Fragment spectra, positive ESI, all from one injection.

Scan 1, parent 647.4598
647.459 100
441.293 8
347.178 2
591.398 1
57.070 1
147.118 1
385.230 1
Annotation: C42H64O3P+; most likely C42H63O3P as [M+H]+. No structure assigned. Likely class: Benzene and substituted derivatives.
Fragment ions: 57.070: C4H9+; 147.118: C11H15+; 347.178: C20H28O3P+; 591.398: C38H56O3P+; 647.459: C42H64O3P+ precursor
Chance of each structure for C42H63O3P [M+H]+: Irgafos 168, CC(C)(C)c1ccc(OP(Oc2ccc(C(C)(C)C)cc2C(C)(C)C)Oc2ccc(C(C)(C)C)cc2C(C)(C)C)c(C(C)(C)C)c1 (0.44); tris(3,5-ditert-butylphenyl) phosphite, CC(C)(C)c1cc(OP(Oc2cc(C(C)(C)C)cc(C(C)(C)C)c2)Oc2cc(C(C)(C)C)cc(C(C)(C)C)c2)cc(C(C)(C)C)c1 (0.03); not listed (0.53)

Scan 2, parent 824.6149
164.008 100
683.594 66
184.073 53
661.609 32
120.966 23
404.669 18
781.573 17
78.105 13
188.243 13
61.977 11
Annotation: The ion is C45H88NNaO8P+.
Fragment ions: 164.008: C2H8NNaO4P+; 661.609: C41H82NaO4+; 683.594: C43H80NaO4+; 781.573: C43H83NaO8P+

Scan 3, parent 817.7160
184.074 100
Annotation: [M+H]+ of SM 42:0;O2, C47H97N2O6P (rule-based lipid annotation).
Fragment ions: 184.074: C5H15NO4P+

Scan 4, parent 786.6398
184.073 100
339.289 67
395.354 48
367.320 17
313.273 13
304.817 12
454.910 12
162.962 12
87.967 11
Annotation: The ion is C45H89NO7P+.
Fragment ions: 184.073: C5H15NO4P+; 313.273: C19H37O3+; 339.289: C21H39O3+; 367.320: C23H43O3+; 395.354: C25H47O3+

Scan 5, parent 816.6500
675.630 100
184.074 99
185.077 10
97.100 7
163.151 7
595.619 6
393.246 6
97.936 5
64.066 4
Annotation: The ion is best explained as C46H91NO8P+.
Fragment ions: 97.100: C7H13+; 184.074: C5H15NO4P+; 595.619: C43H79+; 675.630: C44H83O4+

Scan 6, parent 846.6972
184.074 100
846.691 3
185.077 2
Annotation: [M+H]+ of PC 40:0, C48H96NO8P.
Fragment ions: 184.074: C5H15NO4P+; 846.691: C48H97NO8P+ precursor

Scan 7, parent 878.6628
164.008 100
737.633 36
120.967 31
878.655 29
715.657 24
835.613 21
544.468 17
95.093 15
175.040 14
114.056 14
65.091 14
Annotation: C49H94NNaO8P+; most likely C49H94NO8P as [M+Na]+. No structure assigned.
Fragment ions: 164.008: C2H8NNaO4P+; 175.040: C10H7O3+; 715.657: C45H88NaO4+; 878.655: C49H94NNaO8P+ precursor

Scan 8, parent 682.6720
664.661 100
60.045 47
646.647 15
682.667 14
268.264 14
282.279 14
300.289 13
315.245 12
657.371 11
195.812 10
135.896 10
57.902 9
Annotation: C43H88NO4+; most likely C43H87NO4 as [M+H]+. No structure assigned. Likely class: Sphingolipids.
Fragment ions: 60.045: C2H6NO+; 268.264: C17H34NO+; 282.279: C18H36NO+; 300.289: C18H38NO2+; 664.661: C43H86NO3+; 682.667: C43H88NO4+ precursor

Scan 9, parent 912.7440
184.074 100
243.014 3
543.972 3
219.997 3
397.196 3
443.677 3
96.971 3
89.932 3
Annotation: Ion formula probably C53H103NO8P+.
Fragment ions: 184.074: C5H15NO4P+

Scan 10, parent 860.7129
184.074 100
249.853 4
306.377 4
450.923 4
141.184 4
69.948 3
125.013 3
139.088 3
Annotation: Fragments are those of a phosphatidylcholine. Mass fits PC 41:0, C49H98NO8P, as [M+H]+.
Fragment ions: 184.074: C5H15NO4P+

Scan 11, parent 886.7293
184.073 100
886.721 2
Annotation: Level 3: PC 43:1 | C51H100NO8P | [M+H]+.
Fragment ions: 184.073: C5H15NO4P+; 886.721: C51H101NO8P+ precursor

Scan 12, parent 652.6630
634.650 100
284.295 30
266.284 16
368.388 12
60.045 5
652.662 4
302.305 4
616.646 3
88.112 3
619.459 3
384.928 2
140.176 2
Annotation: C42H86NO3+; most likely C42H85NO3 as [M+H]+. No structure assigned. Likely class: Sphingolipids.
Fragment ions: 60.045: C2H6NO+; 266.284: C18H36N+; 284.295: C18H38NO+; 368.388: C24H50NO+; 634.650: C42H84NO2+; 652.662: C42H86NO3+ precursor

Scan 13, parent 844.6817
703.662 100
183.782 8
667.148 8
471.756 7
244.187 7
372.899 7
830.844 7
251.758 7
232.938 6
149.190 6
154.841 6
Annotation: Level 3: PE 43:1 | C48H94NO8P | [M+H]+.
Fragment ions: 703.662: C46H87O4+

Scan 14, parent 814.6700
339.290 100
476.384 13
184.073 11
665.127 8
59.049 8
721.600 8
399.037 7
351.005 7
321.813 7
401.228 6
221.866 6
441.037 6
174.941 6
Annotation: The ion is C47H93NO7P+.
Fragment ions: 59.049: C3H7O+; 184.073: C5H15NO4P+; 339.290: C21H39O3+

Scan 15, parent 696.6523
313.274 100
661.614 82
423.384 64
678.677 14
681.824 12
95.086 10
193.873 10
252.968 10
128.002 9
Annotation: [M+NH4]+ of DG 16:0_24:1, C43H82O5 (rule-based lipid annotation). Double-bond positions are not determined.
Fragment ions: 95.086: C7H11+; 313.274: C19H37O3+; 423.384: C27H51O3+; 661.614: C43H81O4+

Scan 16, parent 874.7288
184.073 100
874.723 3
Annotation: [M+H]+ of PC 42:0, C50H100NO8P.
Fragment ions: 184.073: C5H15NO4P+; 874.723: C50H101NO8P+ precursor

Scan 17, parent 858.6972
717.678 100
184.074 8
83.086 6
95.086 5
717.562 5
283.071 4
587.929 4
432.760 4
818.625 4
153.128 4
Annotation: The ion is C49H97NO8P+.
Fragment ions: 83.086: C6H11+; 95.086: C7H11+; 184.074: C5H15NO4P+; 717.678: C47H89O4+

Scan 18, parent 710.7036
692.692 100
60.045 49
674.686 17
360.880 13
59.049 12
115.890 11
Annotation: C45H92NO4+; most likely C45H91NO4 as [M+H]+. No structure assigned.
Fragment ions: 59.049: C3H7O+; 60.045: C2H6NO+; 692.692: C45H90NO3+

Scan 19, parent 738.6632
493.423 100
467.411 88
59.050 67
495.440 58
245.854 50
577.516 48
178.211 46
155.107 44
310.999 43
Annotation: Lipid: TG 42:1 (C45H84O6, [M+NH4]+).
Fragment ions: 59.050: C3H7O+; 155.107: C9H15O2+; 467.411: C29H55O4+; 495.440: C31H59O4+

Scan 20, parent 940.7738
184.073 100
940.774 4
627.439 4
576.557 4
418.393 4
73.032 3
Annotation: The ion is C55H107NO8P+. Likely class: Glycerophospholipids.
Fragment ions: 184.073: C5H15NO4P+; 627.439: C35H64O7P+; 940.774: C55H107NO8P+ precursor

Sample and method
Species: Homo sapiens
Instrument: Thermo Q Exactive Orbitrap
Preparation in this study: Monophasic extraction from cell plates with butanol-methanol 1:1; reversed-phase Acquity CSH C18 (100 x 2.1 mm, 1.7 um) LC, Thermo Q Exactive Orbitrap, positive mode.
This injection: strain: 22Rv1; extract: butanol-methanol 1:1; material: prostate cancer cells; genotype: THEM6 knockout 1 (CRISPR); condition: 22rv1_T6_KO1
Dataset: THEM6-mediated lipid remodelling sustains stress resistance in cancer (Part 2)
